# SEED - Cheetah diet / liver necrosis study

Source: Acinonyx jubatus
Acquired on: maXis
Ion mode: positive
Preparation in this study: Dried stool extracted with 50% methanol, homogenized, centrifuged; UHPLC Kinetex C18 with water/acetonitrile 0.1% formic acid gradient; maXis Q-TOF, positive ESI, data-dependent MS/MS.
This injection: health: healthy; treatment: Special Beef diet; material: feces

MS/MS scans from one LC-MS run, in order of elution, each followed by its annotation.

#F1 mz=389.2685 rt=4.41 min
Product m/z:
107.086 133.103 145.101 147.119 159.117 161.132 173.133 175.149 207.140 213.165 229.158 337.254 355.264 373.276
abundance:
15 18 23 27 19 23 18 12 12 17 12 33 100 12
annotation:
[C8H11+] - - - [C12H15+] [C12H17+] [C13H17+] [C13H19+] - [C16H21+] - - - -
Result: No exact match. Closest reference: 3a,4b,7a-trihydroxy-5b-cholanoic acid, CC(CCC(=O)O)C1CCC2C3C(O)CC4C(O)C(O)CCC4(C)C3CCC12C ([M+H-H2O]+ 391.2843), shifted by -2.0157 (-H2). Ion formula C24H37O4+. The link is tentative.

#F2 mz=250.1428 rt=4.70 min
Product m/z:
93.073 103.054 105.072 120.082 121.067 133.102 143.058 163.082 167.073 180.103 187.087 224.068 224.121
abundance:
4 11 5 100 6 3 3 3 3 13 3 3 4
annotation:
- [C8H7+] - [C8H10N+] - - - - - [C10H14NO2+] - - -
Result: Composition C14H20NO3+; not identified further.

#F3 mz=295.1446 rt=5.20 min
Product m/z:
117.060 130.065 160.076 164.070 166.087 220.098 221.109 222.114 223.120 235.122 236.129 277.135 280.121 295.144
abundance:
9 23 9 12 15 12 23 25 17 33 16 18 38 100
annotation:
- [C9H8N+] [C10H10NO+] - [C9H12NO2+] - [C15H13N2+] - - - - [C18H17N2O+] [C17H16N2O2+•] [C18H19N2O2+ precursor]
Result: Composition C18H19N2O2+; not identified further. Likely class: Indoles and derivatives.

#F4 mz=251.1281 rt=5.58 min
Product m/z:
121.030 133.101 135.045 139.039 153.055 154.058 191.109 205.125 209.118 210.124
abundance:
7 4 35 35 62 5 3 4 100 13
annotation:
- [C10H13+] [C8H7O2+] [C7H7O3+] [C8H9O3+] - - - [C12H17O3+] -
Result: Ion C14H19O4+, likely [M+H]+ of C14H18O4; structure open.

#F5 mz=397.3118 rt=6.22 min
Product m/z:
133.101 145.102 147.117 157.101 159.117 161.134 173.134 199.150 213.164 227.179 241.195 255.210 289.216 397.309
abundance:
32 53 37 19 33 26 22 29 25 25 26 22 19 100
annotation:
- [C11H13+] [C11H15+] [C12H13+] [C12H15+] [C12H17+] [C13H17+] [C15H19+] [C16H21+] - [C18H25+] [C19H27+] - [C27H41O2+ precursor]
Result: Composition C27H41O2+; not identified further. Likely class: Steroids and steroid derivatives.

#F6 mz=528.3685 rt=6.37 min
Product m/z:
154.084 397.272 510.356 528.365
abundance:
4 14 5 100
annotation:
[C6H13NNaO2+] [C24H38NaO3+] [C30H49NNaO4+] [C30H51NNaO5+ precursor]
Result: Ion C30H51NNaO5+, likely [M+Na]+ of C30H51NO5; structure open.
Chance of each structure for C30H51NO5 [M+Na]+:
leucinodeoxycholic acid, CC(C)CC(NC(=O)CCC(C)C1CCC2C3CCC4CC(O)CCC4(C)C3CC(O)C12C)C(=O)O, p=0.36
Ile-DCA, CCC(C)C(NC(=O)CCC(C)C1CCC2C3CCC4CC(O)CCC4(C)C3CC(O)C12C)C(=O)O, p=0.08
something else, p=0.56
